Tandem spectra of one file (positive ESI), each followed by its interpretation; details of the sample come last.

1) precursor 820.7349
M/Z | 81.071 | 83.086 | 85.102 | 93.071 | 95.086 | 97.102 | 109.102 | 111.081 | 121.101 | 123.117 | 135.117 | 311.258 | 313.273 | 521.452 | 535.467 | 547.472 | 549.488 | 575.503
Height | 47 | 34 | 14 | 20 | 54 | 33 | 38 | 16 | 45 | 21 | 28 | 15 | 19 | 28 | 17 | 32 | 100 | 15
ion | C6H9+ | C6H11+ | C6H13+ | C7H9+ | C7H11+ | C7H13+ | C8H13+ | C7H11O+ | C9H13+ | C9H15+ | C10H15+ | - | C19H37O3+ | - | - | C35H63O4+ | C35H65O4+ | C37H67O4+
Call: Lipid: TG 48:2 (C51H94O6, [M+NH4]+). Eluted at 684 s.

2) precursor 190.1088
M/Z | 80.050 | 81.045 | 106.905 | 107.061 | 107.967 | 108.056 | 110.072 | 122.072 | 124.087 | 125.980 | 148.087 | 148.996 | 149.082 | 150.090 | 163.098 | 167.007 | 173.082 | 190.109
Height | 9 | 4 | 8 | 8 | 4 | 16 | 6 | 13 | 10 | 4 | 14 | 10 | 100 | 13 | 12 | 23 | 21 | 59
ion | C5H6N+ | C4H5N2+ | - | C6H7N2+ | - | C5H6N3+ | C5H8N3+ | C6H8N3+ | C6H10N3+ | - | C8H10N3+ | - | C7H9N4+ | C7H10N4+• | C8H11N4+ | - | C9H9N4+ | precursor
Call: Ion formula C9H12N5+; adduct and structure open. Estimated probability 0.99. Eluted at 683 s.

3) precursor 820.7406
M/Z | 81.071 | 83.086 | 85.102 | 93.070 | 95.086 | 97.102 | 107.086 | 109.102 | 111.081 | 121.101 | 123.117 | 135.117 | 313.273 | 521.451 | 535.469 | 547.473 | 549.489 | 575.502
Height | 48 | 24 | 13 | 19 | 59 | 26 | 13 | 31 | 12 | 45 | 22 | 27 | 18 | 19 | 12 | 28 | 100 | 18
ion | C6H9+ | C6H11+ | C6H13+ | C7H9+ | C7H11+ | C7H13+ | C8H11+ | C8H13+ | C7H11O+ | C9H13+ | C9H15+ | C10H15+ | - | - | - | C35H63O4+ | C35H65O4+ | -
Call: Level 3: TG 48:2 | C51H94O6 | [M+NH4]+. Eluted at 685 s.

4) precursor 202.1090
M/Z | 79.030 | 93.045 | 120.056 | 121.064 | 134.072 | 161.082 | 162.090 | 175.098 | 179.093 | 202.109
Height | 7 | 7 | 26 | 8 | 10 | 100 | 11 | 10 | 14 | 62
ion | C4H3N2+ | C5H5N2+ | C6H6N3+ | - | C7H8N3+ | C8H9N4+ | C8H10N4+• | C9H11N4+ | - | precursor
Call: Ion formula C10H12N5+; adduct and structure open. Estimated probability 0.99. Eluted at 691 s.

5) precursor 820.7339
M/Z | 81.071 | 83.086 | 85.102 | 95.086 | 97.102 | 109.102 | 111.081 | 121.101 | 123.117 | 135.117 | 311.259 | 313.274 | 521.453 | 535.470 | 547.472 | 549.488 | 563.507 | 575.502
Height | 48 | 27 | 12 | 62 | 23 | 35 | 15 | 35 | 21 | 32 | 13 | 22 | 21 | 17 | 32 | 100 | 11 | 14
ion | C6H9+ | C6H11+ | C6H13+ | C7H11+ | C7H13+ | C8H13+ | C7H11O+ | C9H13+ | C9H15+ | C10H15+ | C19H35O3+ | C19H37O3+ | - | - | C35H63O4+ | C35H65O4+ | C36H67O4+ | -
Call: Ion C51H98NO6+, likely [M+NH4]+ of C51H94O6; structure open. Estimated probability 0.95. Eluted at 690 s.

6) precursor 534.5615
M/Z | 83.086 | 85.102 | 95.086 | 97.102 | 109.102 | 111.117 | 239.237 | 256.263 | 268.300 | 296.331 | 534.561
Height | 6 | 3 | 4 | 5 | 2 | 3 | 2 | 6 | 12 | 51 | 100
ion | C6H11+ | C6H13+ | C7H11+ | C7H13+ | C8H13+ | C8H15+ | - | C16H34NO+ | C18H38N+ | C20H42N+ | precursor
Call: Ion C36H72NO+, likely [M+H]+ of C36H71NO; structure open. Estimated probability 0.93. Eluted at 687 s.
Ranked candidates for C36H71NO [M+H]+: CCCCCCCCC=CCCCCCCCCCCNC(=O)CCCCCCCCCCCCCCC (in silico) 0.15; N-[(Z)-octadec-9-enyl]octadecanamide, CCCCCCCCC=CCCCCCCCCNC(=O)CCCCCCCCCCCCCCCCC 0.05; not listed 0.80

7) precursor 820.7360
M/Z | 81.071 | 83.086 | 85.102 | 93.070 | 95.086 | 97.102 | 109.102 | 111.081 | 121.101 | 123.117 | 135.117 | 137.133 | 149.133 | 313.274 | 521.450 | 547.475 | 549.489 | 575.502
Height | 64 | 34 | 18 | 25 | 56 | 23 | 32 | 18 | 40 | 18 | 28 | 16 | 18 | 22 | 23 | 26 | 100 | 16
ion | C6H9+ | C6H11+ | C6H13+ | C7H9+ | C7H11+ | C7H13+ | C8H13+ | C7H11O+ | C9H13+ | C9H15+ | C10H15+ | C10H17+ | C11H17+ | C19H37O3+ | - | C35H63O4+ | C35H65O4+ | -
Call: [M+NH4]+ of TG 48:2, C51H94O6 (rule-based lipid annotation). Sum composition; the individual chains are not resolved. Eluted at 688 s.

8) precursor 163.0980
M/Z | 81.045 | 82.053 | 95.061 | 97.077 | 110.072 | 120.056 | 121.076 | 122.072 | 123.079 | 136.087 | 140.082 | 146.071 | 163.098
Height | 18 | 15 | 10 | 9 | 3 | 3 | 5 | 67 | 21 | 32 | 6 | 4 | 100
ion | C4H5N2+ | - | C5H7N2+ | C5H9N2+ | C5H8N3+ | C6H6N3+ | C7H9N2+ | C6H8N3+ | C6H9N3+• | C7H10N3+ | - | C8H8N3+ | precursor
Call: Ion formula C8H11N4+; adduct and structure open. Estimated probability 1.00. Eluted at 687 s.

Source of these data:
Acquired on: Q Exactive
Sample: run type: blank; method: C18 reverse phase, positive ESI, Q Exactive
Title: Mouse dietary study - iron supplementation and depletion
Keywords: Dietary study, iron, metals
